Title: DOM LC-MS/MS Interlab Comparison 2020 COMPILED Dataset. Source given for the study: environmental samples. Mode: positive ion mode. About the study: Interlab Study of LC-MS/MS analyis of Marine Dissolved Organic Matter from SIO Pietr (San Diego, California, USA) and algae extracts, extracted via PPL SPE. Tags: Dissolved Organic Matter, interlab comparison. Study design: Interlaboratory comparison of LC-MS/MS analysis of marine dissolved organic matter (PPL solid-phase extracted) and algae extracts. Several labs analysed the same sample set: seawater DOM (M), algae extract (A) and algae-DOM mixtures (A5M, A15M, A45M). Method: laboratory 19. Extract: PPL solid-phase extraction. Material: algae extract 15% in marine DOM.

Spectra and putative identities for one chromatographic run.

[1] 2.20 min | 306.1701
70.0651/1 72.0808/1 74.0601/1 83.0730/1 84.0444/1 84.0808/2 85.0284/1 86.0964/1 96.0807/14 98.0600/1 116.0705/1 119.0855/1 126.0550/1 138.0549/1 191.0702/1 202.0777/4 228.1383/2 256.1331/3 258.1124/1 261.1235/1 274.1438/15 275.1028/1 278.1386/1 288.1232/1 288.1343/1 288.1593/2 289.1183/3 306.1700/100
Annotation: C17H24NO4+; most likely C17H23NO4 as [M+H]+. No structure assigned. Estimated probability 0.76.
Chance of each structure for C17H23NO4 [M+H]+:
COC1CC=C2CCN3CCCC4(O)COC(=O)C=C4C23C1, p=0.18
none of these, p=0.82
Peak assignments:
70.0651 C4H8N+
72.0808 C4H10N+
74.0601 C3H8NO+
84.0444 C4H6NO+
84.0808 C5H10N+
85.0284 C4H5O2+
86.0964 C5H12N+
96.0807 C6H10N+
98.0600 C5H8NO+
116.0705 C5H10NO2+
119.0855 C9H11+
126.0550 C6H8NO2+
138.0549 C7H8NO2+
191.0702 C11H11O3+
228.1383 C15H18NO+ loss of C2H6O3
256.1331 C16H18NO2+ loss of CH6O2
258.1124 C15H16NO3+ loss of C2H8O
274.1438 C16H20NO3+ loss of CH4O
278.1386 C15H20NO4+ loss of C2H4
288.1593 C17H22NO3+ loss of H2O
306.1700 C17H24NO4+ (precursor)

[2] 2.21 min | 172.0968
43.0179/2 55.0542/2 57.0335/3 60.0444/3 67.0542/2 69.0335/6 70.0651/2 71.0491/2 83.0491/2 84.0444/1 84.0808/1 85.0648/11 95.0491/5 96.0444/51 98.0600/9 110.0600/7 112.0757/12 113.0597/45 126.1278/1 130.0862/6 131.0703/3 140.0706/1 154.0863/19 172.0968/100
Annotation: Ion formula C8H14NO3+; adduct and structure open. Estimated probability 0.99.
Peak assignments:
55.0542 C4H7+
57.0335 C3H5O+
60.0444 C2H6NO+
69.0335 C4H5O+
85.0648 C5H9O+ loss of C3H5NO2
95.0491 C6H7O+ loss of C2H7NO2
96.0444 C5H6NO+ loss of C3H8O2
98.0600 C5H8NO+ loss of C3H6O2
110.0600 C6H8NO+ loss of C2H6O2
112.0757 C6H10NO+ loss of C2H4O2
113.0597 C6H9O2+ loss of C2H5NO
130.0862 C6H12NO2+ loss of C2H2O
131.0703 C6H11O3+ loss of C2H3N
154.0863 C8H12NO2+ loss of H2O
172.0968 C8H14NO3+ (precursor)

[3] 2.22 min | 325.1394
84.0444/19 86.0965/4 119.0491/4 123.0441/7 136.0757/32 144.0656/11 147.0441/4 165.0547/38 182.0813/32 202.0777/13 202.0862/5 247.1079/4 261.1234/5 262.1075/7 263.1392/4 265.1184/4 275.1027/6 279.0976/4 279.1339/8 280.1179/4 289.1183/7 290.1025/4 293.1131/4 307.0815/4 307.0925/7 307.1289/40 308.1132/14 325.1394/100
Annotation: C15H21N2O6+; most likely C15H20N2O6 as [M+H]+. No structure assigned. Estimated probability 0.96.
Peak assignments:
84.0444 C4H6NO+
86.0965 C5H12N+
119.0491 C8H7O+
123.0441 C7H7O2+
136.0757 C8H10NO+
144.0656 C6H10NO3+
147.0441 C9H7O2+
165.0547 C9H9O3+
182.0813 C9H12NO3+
247.1079 C13H15N2O3+ loss of C2H6O3
261.1234 C14H17N2O3+ loss of CH2O2 + H2O
262.1075 C14H16NO4+ loss of CH5NO2
263.1392 C14H19N2O3+ loss of CH2O3
265.1184 C13H17N2O4+ loss of C2H4O2
275.1027 C14H15N2O4+ loss of CH6O2
279.0976 C13H15N2O5+ loss of C2H6O
279.1339 C14H19N2O4+ loss of CH2O2
280.1179 C14H18NO5+ loss of CH3NO
289.1183 C15H17N2O4+ loss of 2 H2O
290.1025 C15H16NO5+ loss of H2O + NH3
293.1131 C14H17N2O5+ loss of CH4O
307.1289 C15H19N2O5+ loss of H2O
308.1132 C15H18NO6+ loss of NH3
325.1394 C15H21N2O6+ (precursor)

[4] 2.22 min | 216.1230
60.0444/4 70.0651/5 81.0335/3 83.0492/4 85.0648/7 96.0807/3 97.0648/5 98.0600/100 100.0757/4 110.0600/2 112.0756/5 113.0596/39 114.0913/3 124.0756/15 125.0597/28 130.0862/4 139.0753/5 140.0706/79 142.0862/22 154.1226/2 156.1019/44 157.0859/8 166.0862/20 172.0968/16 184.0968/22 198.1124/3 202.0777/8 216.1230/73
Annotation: Ion formula C10H18NO4+; adduct and structure open. Estimated probability 1.00.
Peak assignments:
60.0444 C2H6NO+
70.0651 C4H8N+
83.0492 C5H7O+
85.0648 C5H9O+
97.0648 C6H9O+
98.0600 C5H8NO+
112.0756 C6H10NO+
113.0596 C6H9O2+
124.0756 C7H10NO+ loss of C3H8O3
125.0597 C7H9O2+ loss of C3H9NO2
130.0862 C6H12NO2+ loss of C4H6O2
139.0753 C8H11O2+ loss of C2H7NO2
140.0706 C7H10NO2+ loss of C3H8O2
142.0862 C7H12NO2+ loss of C3H6O2
156.1019 C8H14NO2+ loss of C2H4O2
157.0859 C8H13O3+ loss of C2H5NO
166.0862 C9H12NO2+ loss of CH6O2
172.0968 C8H14NO3+ loss of C2H4O
184.0968 C9H14NO3+ loss of CH4O
216.1230 C10H18NO4+ (precursor)

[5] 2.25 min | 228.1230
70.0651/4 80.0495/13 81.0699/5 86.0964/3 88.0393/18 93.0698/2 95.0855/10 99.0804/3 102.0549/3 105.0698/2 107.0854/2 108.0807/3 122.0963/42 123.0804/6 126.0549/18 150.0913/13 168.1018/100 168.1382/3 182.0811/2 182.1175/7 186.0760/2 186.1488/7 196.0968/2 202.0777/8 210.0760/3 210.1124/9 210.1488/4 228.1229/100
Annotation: C11H18NO4+; most likely C11H17NO4 as [M+H]+. No structure assigned. Estimated probability 0.71.
Peak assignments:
80.0495 C5H6N+
81.0699 C6H9+
88.0393 C3H6NO2+
95.0855 C7H11+
122.0963 C8H12N+
126.0549 C6H8NO2+
150.0913 C9H12NO+ loss of C2H6O3
168.1018 C9H14NO2+ loss of C2H4O2
182.1175 C10H16NO2+ loss of CH2O2
210.1124 C11H16NO3+ loss of H2O
228.1229 C11H18NO4+ (precursor)

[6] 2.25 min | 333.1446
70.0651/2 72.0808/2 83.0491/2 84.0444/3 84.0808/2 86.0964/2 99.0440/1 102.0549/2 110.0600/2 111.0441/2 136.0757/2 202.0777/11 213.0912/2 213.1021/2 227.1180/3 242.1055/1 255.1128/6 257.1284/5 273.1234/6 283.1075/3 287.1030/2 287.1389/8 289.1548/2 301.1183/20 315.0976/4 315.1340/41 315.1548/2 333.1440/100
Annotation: C17H21N2O5+; most likely C17H20N2O5 as [M+H]+. No structure assigned. Estimated probability 0.85.
Peak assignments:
70.0651 C4H8N+
72.0808 C4H10N+
83.0491 C5H7O+
84.0444 C4H6NO+
84.0808 C5H10N+
86.0964 C5H12N+
102.0549 C4H8NO2+
111.0441 C6H7O2+
136.0757 C8H10NO+
213.1021 C13H13N2O+
227.1180 C14H15N2O+
255.1128 C15H15N2O2+ loss of C2H6O3
257.1284 C15H17N2O2+ loss of C2H4O3
273.1234 C15H17N2O3+ loss of C2H4O2
283.1075 C16H15N2O3+ loss of CH6O2
287.1030 C15H15N2O4+ loss of C2H6O
287.1389 C16H19N2O3+ loss of CH2O2
289.1548 C16H21N2O3+ loss of CO2
301.1183 C16H17N2O4+ loss of CH4O
315.1340 C17H19N2O4+ loss of H2O
333.1440 C17H21N2O5+ (precursor)

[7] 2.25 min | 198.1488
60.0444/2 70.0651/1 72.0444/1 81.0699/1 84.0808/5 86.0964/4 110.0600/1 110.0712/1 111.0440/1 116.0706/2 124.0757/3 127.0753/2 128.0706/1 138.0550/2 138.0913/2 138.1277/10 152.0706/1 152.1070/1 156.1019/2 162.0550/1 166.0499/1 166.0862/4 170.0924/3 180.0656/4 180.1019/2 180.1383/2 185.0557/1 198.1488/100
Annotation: Ion formula C11H20NO2+; adduct and structure open. Estimated probability 0.95.
Peak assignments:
60.0444 C2H6NO+
70.0651 C4H8N+
72.0444 C3H6NO+
81.0699 C6H9+
84.0808 C5H10N+
86.0964 C5H12N+
110.0600 C6H8NO+ loss of C5H12O
111.0440 C6H7O2+ loss of C5H13N
116.0706 C5H10NO2+ loss of C6H10
124.0757 C7H10NO+ loss of C4H10O
127.0753 C7H11O2+ loss of C4H9N
128.0706 C6H10NO2+ loss of C5H10
138.0913 C8H12NO+ loss of C3H8O
138.1277 C9H16N+ loss of C2H4O2
152.1070 C9H14NO+ loss of C2H6O
156.1019 C8H14NO2+ loss of C3H6
180.1383 C11H18NO+ loss of H2O
198.1488 C11H20NO2+ (precursor)

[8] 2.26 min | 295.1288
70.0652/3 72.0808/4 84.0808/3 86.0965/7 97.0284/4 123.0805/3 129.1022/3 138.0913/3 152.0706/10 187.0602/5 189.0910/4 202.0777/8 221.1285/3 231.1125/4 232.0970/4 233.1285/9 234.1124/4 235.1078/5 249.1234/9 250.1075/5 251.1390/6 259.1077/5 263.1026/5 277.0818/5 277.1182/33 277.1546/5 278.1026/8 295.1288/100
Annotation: Ion formula C14H19N2O5+; adduct and structure open. Estimated probability 1.00.
Peak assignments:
70.0652 C4H8N+
72.0808 C4H10N+
84.0808 C5H10N+
86.0965 C5H12N+
97.0284 C5H5O2+
129.1022 C6H13N2O+
138.0913 C8H12NO+
152.0706 C8H10NO2+
187.0602 C8H11O5+
189.0910 C12H13O2+
221.1285 C12H17N2O2+ loss of C2H2O3
231.1125 C13H15N2O2+ loss of CH2O2 + H2O
232.0970 C13H14NO3+ loss of CH5NO2
233.1285 C13H17N2O2+ loss of CH2O3
234.1124 C13H16NO3+ loss of CH3NO2
235.1078 C12H15N2O3+ loss of C2H4O2
249.1234 C13H17N2O3+ loss of CH2O2
250.1075 C13H16NO4+ loss of CH3NO
251.1390 C13H19N2O3+ loss of CO2
259.1077 C14H15N2O3+ loss of 2 H2O
263.1026 C13H15N2O4+ loss of CH4O
277.1182 C14H17N2O4+ loss of H2O
278.1026 C14H16NO5+ loss of NH3
295.1288 C14H19N2O5+ (precursor)

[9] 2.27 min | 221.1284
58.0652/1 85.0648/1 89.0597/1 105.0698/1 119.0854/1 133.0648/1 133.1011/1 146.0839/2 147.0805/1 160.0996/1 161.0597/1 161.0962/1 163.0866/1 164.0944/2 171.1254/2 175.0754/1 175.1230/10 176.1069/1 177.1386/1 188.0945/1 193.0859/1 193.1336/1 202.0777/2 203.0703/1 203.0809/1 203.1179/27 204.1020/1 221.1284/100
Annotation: C12H17N2O2+; most likely C12H16N2O2 as [M+H]+. No structure assigned. Estimated probability 0.75.
Peak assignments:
175.1230 C11H15N2+ loss of CH2O2
193.1336 C11H17N2O+ loss of CO
203.1179 C12H15N2O+ loss of H2O
221.1284 C12H17N2O2+ (precursor)

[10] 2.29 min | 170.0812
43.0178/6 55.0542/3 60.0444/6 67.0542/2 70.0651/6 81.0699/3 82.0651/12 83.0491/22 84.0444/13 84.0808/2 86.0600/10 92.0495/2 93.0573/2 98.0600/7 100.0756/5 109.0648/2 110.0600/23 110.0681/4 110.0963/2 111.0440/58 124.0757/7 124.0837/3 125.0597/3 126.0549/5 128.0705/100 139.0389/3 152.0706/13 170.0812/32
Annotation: Ion formula C8H12NO3+; adduct and structure open. Estimated probability 1.00.
Peak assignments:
43.0178 C2H3O+
60.0444 C2H6NO+
70.0651 C4H8N+
82.0651 C5H8N+ loss of C3H4O3
83.0491 C5H7O+ loss of C3H5NO2
84.0444 C4H6NO+ loss of C4H6O2
86.0600 C4H8NO+ loss of C4H4O2
98.0600 C5H8NO+ loss of C3H4O2
100.0756 C5H10NO+ loss of C3H2O2
110.0600 C6H8NO+ loss of C2H4O2
111.0440 C6H7O2+ loss of C2H5NO
124.0757 C7H10NO+ loss of CH2O2
126.0549 C6H8NO2+ loss of C2H4O
128.0705 C6H10NO2+ loss of C2H2O
152.0706 C8H10NO2+ loss of H2O
170.0812 C8H12NO3+ (precursor)

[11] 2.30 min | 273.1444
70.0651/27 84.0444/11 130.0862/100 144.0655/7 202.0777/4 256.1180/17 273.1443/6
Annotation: C12H21N2O5+; most likely C12H20N2O5 as [M+H]+. No structure assigned. Estimated probability 0.99.
Chance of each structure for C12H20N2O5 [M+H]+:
COC(=O)C(N)CCC(=O)N1CCCC1C(=O)OC (in silico), p=0.17
none of these, p=0.83
Peak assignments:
70.0651 C4H8N+
84.0444 C4H6NO+
130.0862 C6H12NO2+
144.0655 C6H10NO3+
256.1180 C12H18NO5+ loss of NH3
273.1443 C12H21N2O5+ (precursor)

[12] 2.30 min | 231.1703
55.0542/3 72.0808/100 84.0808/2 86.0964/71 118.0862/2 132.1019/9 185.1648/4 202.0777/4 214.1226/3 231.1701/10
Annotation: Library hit: ValylIsoleucine; C11H22N2O3; [M+H]+; CCC(C)C(NC(=O)C(N)C(C)C)C(=O)O. Isomers are not excluded.
Peak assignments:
55.0542 C4H7+
72.0808 C4H10N+
84.0808 C5H10N+
86.0964 C5H12N+
132.1019 C6H14NO2+ loss of C5H9NO
185.1648 C10H21N2O+ loss of CH2O2
231.1701 C11H23N2O3+ (precursor)
